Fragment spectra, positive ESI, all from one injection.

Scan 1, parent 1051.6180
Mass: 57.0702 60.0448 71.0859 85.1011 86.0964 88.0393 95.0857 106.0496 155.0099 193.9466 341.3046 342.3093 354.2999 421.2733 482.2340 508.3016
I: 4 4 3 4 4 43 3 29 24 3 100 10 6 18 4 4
label: [C4H9+] [C2H6NO+] - - - [C3H6NO2+] - [C3H8NO3+] [C3H8O5P+] - [C21H41O3+] - [C21H40NO3+] - - -
Result: Composition C48H97N2O18P2+; not identified further. Class: Glycerophospholipids. Estimated probability 0.96. RT = 6.9 min

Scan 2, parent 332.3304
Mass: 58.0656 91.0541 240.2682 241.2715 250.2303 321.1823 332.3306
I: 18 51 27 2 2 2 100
label: [C3H8N+] [C7H7+] [C16H34N+ (C7H8 lost)] - - - [C23H42N+ (precursor)]
Result: Composition C23H42N+; not identified further. Class: Benzene and substituted derivatives. Estimated probability 1.00. RT = 6.9 min

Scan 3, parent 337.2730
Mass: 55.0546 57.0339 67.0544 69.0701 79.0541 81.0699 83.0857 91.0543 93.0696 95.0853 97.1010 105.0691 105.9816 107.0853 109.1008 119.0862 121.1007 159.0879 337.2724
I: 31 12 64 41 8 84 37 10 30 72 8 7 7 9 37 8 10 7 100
label: [C4H7+] [C3H5O+] [C5H7+] [C5H9+] [C6H7+] [C6H9+] [C6H11+] [C7H7+] [C7H9+] [C7H11+] [C7H13+] [C8H9+] - [C8H11+] [C8H13+] [C9H11+] [C9H13+] - [C21H37O3+ (precursor)]
Result: Composition C21H37O3+; not identified further. Estimated probability 1.00. RT = 6.9 min

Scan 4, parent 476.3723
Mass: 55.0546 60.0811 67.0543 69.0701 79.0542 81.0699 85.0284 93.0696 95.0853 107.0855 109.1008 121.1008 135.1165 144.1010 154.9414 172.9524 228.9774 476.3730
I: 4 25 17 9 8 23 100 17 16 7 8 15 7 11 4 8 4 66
label: - [C3H10N+] [C5H7+] [C5H9+] [C6H7+] [C6H9+] [C4H5O2+] [C7H9+] [C7H11+] [C8H11+] [C8H13+] [C9H13+] [C10H15+] [C7H14NO2+] - - - [C29H50NO4+ (precursor)]
Result: Composition C29H50NO4+; not identified further. Class: Fatty Acyls. Estimated probability 1.00. RT = 7.0 min

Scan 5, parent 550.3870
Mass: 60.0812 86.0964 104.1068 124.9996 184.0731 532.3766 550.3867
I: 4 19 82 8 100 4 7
label: [C3H10N+] [C5H12N+] [C5H14NO+] [C2H6O4P+] [C5H15NO4P+] [C28H55NO6P+ (H2O lost)] [C28H57NO7P+ (precursor)]
Result: Level 3: LPC 20:1 | C28H56NO7P | [M+H]+. RT = 7.0 min

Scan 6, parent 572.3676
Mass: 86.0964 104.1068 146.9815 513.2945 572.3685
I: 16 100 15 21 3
label: [C5H12N+] [C5H14NO+] [C2H5NaO4P+] [C25H47NaO7P+ (C3H9N lost)] [C28H56NNaO7P+ (precursor)]
Result: C28H56NNaO7P+; most likely C28H56NO7P as [M+Na]+. No structure assigned. Class: Glycerophospholipids. Estimated probability 0.99. RT = 7.0 min

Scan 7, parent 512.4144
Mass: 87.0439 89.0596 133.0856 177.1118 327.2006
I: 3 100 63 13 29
label: - [C4H9O2+] [C6H13O3+] [C8H17O4+] [C14H31O8+]
Result: C26H58NO8+; most likely C26H54O8 as [M+NH4]+. No structure assigned. Class: Organooxygen compounds. Estimated probability 0.96. RT = 7.0 min.
Structure candidates for C26H54O8 [M+NH4]+, most likely first: Dodecylheptaglycol, CCCCCCCCCCCCOCCOCCOCCOCCOCCOCCOCCO 0.30; CCCCCCCCCCC(C)OCCOCCOCCOCCOCCOCCOCCO (in silico) 0.05; not listed 0.65

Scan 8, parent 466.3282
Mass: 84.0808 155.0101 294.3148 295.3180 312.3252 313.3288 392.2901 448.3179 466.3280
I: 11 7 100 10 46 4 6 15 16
label: [C5H10N+] [C3H8O5P+] [C20H40N+] - [C20H42NO+] - - [C23H47NO5P+ (H2O lost)] [C23H49NO6P+ (precursor)]
Result: C23H49NO6P+; most likely C23H48NO6P as [M+H]+. No structure assigned. Class: Glycerophospholipids. Estimated probability 0.95. RT = 7.0 min

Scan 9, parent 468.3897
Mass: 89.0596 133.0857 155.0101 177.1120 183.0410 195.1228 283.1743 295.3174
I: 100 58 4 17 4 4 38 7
label: - - - - - - [C12H27O7+] -
Result: C24H54NO7+; most likely C24H50O7 as [M+NH4]+. No structure assigned. Class: Organooxygen compounds. Estimated probability 0.90. RT = 7.0 min.
Structure candidates for C24H50O7 [M+NH4]+, most likely first: Hexaethylene glycol monododecyl ether, CCCCCCCCCCCCOCCOCCOCCOCCOCCOCCO 0.15; CCCCCCCCCCC(C)OCCOCCOCCOCCOCCOCCO (in silico) 0.05; CCCCCCCC(CCCC)OCCOCCOCCOCCOCCOCCO 0.04; not listed 0.76

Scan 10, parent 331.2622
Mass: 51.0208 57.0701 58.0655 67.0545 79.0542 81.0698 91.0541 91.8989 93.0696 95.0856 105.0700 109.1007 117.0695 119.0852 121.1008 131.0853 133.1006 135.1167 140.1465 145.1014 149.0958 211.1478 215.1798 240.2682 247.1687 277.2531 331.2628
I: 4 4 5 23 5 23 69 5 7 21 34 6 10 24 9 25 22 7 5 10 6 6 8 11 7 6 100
label: - [C4H9+] - [C5H7+] [C6H7+] [C6H9+] [C7H7+] - [C7H9+] [C7H11+] [C8H9+] [C8H13+] [C9H9+] [C9H11+] [C9H13+] [C10H11+] [C10H13+] [C10H15+] - [C11H13+] [C10H13O+] - [C16H23+] - [C16H23O2+ (C6H12 lost)] [C19H33O+ (C3H2O lost)] [C22H35O2+ (precursor)]
Result: Composition C22H35O2+; not identified further. Estimated probability 1.00. RT = 7.0 min

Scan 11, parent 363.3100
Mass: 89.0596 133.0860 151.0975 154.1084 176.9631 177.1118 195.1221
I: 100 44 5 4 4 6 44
label: - - - - - - [C8H19O5+]
Result: C20H43O5+; most likely C20H42O5 as [M+H]+. No structure assigned. Estimated probability 0.98. RT = 7.0 min.
Structure candidates for C20H42O5 [M+H]+, most likely first: 3,6,9,12-Tetraoxatetracosan-1-ol, CCCCCCCCCCCCOCCOCCOCCOCCO 0.30; 2-[2-[2-(2-dodecan-2-yloxyethoxy)ethoxy]ethoxy]ethanol, CCCCCCCCCCC(C)OCCOCCOCCOCCO 0.08; not listed 0.62

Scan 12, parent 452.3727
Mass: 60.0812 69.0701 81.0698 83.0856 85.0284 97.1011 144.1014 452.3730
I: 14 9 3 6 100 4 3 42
label: [C3H10N+] [C5H9+] - [C6H11+] [C4H5O2+] [C7H13+] - [C27H50NO4+ (precursor)]
Result: Composition C27H50NO4+; not identified further. Class: Fatty Acyls. Estimated probability 1.00. RT = 7.1 min

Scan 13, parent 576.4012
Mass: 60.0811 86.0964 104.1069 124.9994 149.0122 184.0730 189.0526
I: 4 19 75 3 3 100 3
label: - [C5H12N+] [C5H14NO+] - - [C5H15NO4P+] -
Result: lysophosphatidylcholine; LPC 22:2; C30H58NO7P; [M+H]+. RT = 7.2 min

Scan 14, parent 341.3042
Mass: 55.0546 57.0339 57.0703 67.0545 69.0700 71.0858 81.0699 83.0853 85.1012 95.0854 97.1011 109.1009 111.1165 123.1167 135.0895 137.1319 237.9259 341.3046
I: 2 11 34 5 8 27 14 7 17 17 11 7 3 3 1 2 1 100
label: [C4H7+] [C3H5O+] [C4H9+] [C5H7+] [C5H9+] [C5H11+] [C6H9+] [C6H11+] [C6H13+] [C7H11+] [C7H13+] [C8H13+] [C8H15+] [C9H15+] - [C10H17+] - [C21H41O3+ (precursor)]
Result: Composition C21H41O3+; not identified further. Class: Glycerolipids. Possibly formed in the source. Estimated probability 1.00. RT = 7.2 min

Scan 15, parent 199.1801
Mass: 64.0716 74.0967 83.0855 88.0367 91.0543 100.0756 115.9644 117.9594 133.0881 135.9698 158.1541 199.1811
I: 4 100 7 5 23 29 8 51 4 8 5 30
label: - [C4H12N+] [C6H11+] - [C7H7+] [C5H10NO+ (C6H13N lost)] - - - - [C9H20NO+ (C2H3N lost)] [C11H23N2O+ (precursor)]
Result: C11H23N2O+; most likely C11H22N2O as [M+H]+. No structure assigned. Class: Organic carbonic acids and derivatives. Estimated probability 0.95. RT = 7.3 min.
Structure candidates for C11H22N2O [M+H]+, most likely first: 3-cyclohexyl-1,1-diethylurea, CCN(CC)C(=O)NC1CCCCC1 0.38; not listed 0.62

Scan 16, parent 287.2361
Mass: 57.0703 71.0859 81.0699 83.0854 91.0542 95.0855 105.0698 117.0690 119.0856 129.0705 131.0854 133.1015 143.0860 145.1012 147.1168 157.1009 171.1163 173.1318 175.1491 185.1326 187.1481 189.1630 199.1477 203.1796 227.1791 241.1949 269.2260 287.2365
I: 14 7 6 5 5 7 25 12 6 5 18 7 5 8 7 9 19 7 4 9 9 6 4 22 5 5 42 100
label: [C4H9+] [C5H11+] [C6H9+] [C6H11+] [C7H7+] [C7H11+] [C8H9+] [C9H9+] [C9H11+] [C10H9+] [C10H11+] [C10H13+] [C11H11+] [C11H13+] [C11H15+] [C12H13+] [C13H15+] [C13H17+] - [C14H17+] [C14H19+] [C14H21+ (C6H10O lost)] [C15H19+ (C5H12O lost)] [C15H23+ (C5H8O lost)] [C17H23+ (C3H8O lost)] [C18H25+ (C2H6O lost)] [C20H29+ (H2O lost)] [C20H31O+ (precursor)]
Result: Composition C20H31O+; not identified further. Estimated probability 1.00. RT = 7.3 min

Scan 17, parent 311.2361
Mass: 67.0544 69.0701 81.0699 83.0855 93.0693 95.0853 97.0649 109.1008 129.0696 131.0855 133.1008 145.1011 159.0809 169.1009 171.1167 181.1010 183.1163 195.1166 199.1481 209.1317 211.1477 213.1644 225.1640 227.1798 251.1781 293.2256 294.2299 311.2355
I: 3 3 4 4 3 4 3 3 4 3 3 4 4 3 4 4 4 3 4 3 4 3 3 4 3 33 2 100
label: [C5H7+] [C5H9+] [C6H9+] [C6H11+] [C7H9+] [C7H11+] [C6H9O+] [C8H13+] [C10H9+] [C10H11+] [C10H13+] [C11H13+] [C11H11O+] [C13H13+] [C13H15+] [C14H13+] [C14H15+] [C15H15+] [C15H19+] [C16H17+] [C16H19+] [C16H21+ (C6H10O lost)] [C17H21+ (C5H10O lost)] [C17H23+ (C5H8O lost)] [C19H23+ (C3H8O lost)] [C22H29+ (H2O lost)] - [C22H31O+ (precursor)]
Result: Composition C22H31O+; not identified further. Estimated probability 1.00. RT = 7.3 min

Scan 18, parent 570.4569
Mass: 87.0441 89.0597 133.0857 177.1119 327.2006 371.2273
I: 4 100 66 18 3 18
label: - [C4H9O2+] [C6H13O3+] [C8H17O4+] - [C16H35O9+]
Result: C29H64NO9+; most likely C29H60O9 as [M+NH4]+. No structure assigned. Class: Organooxygen compounds. Estimated probability 0.96. RT = 7.3 min.
Structure candidates for C29H60O9 [M+NH4]+, most likely first: CCCCCCCCCCCC(C)OCCOCCOCCOCCOCCOCCOCCOCCO 0.26; CCCCCCCCCCCCCOCCOCCOCCOCCOCCOCCOCCOCCO 0.14; CCCCCCCCCCC(CC)OCCOCCOCCOCCOCCOCCOCCOCCO (in silico) 0.04; CCCCCCC(CCCCCC)OCCOCCOCCOCCOCCOCCOCCOCCO (in silico) 0.03; not listed 0.53

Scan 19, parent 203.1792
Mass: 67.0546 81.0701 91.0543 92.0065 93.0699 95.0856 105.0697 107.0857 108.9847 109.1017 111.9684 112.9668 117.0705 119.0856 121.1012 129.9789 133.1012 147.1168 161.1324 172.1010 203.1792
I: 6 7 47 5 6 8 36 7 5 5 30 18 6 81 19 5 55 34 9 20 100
label: [C5H7+] [C6H9+] [C7H7+] - [C7H9+] [C7H11+] [C8H9+ (C7H14 lost)] [C8H11+ (C7H12 lost)] - [C8H13+ (C7H10 lost)] - - [C9H9+ (C6H14 lost)] [C9H11+ (C6H12 lost)] [C9H13+ (C6H10 lost)] - [C10H13+ (C5H10 lost)] [C11H15+ (C4H8 lost)] [C12H17+ (C3H6 lost)] - [C15H23+ (precursor)]
Result: Composition C15H23+; not identified further. Estimated probability 1.00. RT = 7.4 min

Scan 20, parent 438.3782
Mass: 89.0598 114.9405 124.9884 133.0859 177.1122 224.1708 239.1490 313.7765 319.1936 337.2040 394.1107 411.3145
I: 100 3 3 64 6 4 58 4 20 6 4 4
label: - - - - - - [C10H23O6+] - - - - -
Result: C23H52NO6+; most likely C23H48O6 as [M+NH4]+. No structure assigned. Class: Organooxygen compounds. Estimated probability 0.96. RT = 7.4 min.
Structure candidates for C23H48O6 [M+NH4]+, most likely first: 2-[2-[2-[2-(2-tridecoxyethoxy)ethoxy]ethoxy]ethoxy]ethanol, CCCCCCCCCCCCCOCCOCCOCCOCCOCCO 0.14; CCCCCCCCCCCC(C)OCCOCCOCCOCCOCCO (in silico) 0.09; CCCCCCCC(CCCCC)OCCOCCOCCOCCOCCO 0.03; not listed 0.74

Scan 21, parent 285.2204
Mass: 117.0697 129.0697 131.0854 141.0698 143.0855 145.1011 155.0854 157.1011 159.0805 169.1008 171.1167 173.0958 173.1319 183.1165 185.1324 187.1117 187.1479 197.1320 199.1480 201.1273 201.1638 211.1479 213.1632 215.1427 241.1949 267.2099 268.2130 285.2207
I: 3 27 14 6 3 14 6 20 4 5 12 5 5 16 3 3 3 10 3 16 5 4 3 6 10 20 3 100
label: [C9H9+] [C10H9+] [C10H11+] [C11H9+] [C11H11+] [C11H13+] [C12H11+] [C12H13+] [C11H11O+] [C13H13+] [C13H15+] [C12H13O+] [C13H17+] [C14H15+] [C14H17+] [C13H15O+ (C7H14 lost)] [C14H19+ (C6H10O lost)] [C15H17+ (C5H12O lost)] [C15H19+ (C5H10O lost)] [C14H17O+ (C6H12 lost)] [C15H21+ (C5H8O lost)] [C16H19+ (C4H10O lost)] [C16H21+ (C4H8O lost)] [C15H19O+ (C5H10 lost)] [C18H25+ (C2H4O lost)] [C20H27+ (H2O lost)] - [C20H29O+ (precursor)]
Result: Composition C20H29O+; not identified further. Estimated probability 1.00. RT = 7.4 min

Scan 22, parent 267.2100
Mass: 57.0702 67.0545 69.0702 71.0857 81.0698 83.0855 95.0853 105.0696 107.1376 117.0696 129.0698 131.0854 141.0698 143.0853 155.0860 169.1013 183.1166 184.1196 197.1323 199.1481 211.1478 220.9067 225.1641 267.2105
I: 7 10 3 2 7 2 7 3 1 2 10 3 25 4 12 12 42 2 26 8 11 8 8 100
label: [C4H9+] [C5H7+] [C5H9+] [C5H11+] [C6H9+] [C6H11+] [C7H11+] [C8H9+] - [C9H9+] [C10H9+] [C10H11+] [C11H9+] [C11H11+] [C12H11+] [C13H13+ (C7H14 lost)] [C14H15+ (C6H12 lost)] - [C15H17+ (C5H10 lost)] [C15H19+ (C5H8 lost)] [C16H19+ (C4H8 lost)] - [C17H21+ (C3H6 lost)] [C20H27+ (precursor)]
Result: Composition C20H27+; not identified further. Estimated probability 0.97. RT = 7.4 min.
Structure candidates for C20H28O [M+H-H2O]+, most likely first: Dehydroabietal, CC(C)c1ccc2c(c1)CCC1C(C)(C=O)CCCC21C 0.22; not listed 0.78

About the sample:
Source: Mus musculus
MS platform: Q Exactive
Preparation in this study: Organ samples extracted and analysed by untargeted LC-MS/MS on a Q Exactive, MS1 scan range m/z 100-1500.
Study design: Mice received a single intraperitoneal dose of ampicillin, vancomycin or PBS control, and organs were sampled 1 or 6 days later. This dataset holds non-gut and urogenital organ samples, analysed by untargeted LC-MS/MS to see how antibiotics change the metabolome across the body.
Sex: female
Study: ABX 3D Mouse Plates 22-28
